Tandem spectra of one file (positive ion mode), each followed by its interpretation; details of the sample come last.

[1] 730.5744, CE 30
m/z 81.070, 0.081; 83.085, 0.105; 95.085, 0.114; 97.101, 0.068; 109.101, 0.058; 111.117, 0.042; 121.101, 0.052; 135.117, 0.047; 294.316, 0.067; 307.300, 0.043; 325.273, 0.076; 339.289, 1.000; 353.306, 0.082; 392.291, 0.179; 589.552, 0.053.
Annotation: Ion C41H81NO7P+, likely [M+H]+ of C41H80NO7P; structure open. RT = 989 s

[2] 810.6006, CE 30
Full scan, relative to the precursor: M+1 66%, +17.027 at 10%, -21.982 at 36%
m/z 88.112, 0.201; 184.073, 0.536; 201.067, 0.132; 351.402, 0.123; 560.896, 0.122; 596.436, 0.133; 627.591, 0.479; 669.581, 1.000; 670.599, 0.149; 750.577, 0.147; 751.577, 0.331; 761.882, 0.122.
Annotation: The ion is C46H85NO8P+. RT = 989 s

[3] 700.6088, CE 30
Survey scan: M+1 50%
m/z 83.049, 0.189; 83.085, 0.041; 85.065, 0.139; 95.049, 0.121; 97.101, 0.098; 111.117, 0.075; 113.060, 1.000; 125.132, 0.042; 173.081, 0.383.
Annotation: The ion is C41H82NO7+. RT = 989 s

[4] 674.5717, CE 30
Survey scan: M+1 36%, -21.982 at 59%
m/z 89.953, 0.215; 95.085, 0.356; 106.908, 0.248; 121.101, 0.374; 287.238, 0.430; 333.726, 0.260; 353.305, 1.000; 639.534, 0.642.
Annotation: Fragments: 639.534 C42H71O4+, 353.305 C22H41O3+, 121.101 C9H13+. Ion C42H76NO5+, likely [M+NH4]+ of C42H72O5; structure open. RT = 988 s

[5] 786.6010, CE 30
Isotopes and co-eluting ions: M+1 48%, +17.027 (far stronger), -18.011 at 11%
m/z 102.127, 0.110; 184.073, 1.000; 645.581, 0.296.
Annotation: Assigned ions: 645.581 C42H77O4+, 184.073 C5H15NO4P+, 102.127 C6H16N+. The ion is C44H85NO8P+. RT = 989 s

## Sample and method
Organism or sample type: Caenorhabditis elegans
Instrument: Thermo Orbitrap ID-X Tribrid
Material: whole worms (day 1 adults)
Medium: NGM plates with OP50, 51 mM NaCl
Genotype: wild type
Method: positive mode lipidomics, C18
Time: day 1 adult
This injection: sample source: C.Elegans tissue
Study: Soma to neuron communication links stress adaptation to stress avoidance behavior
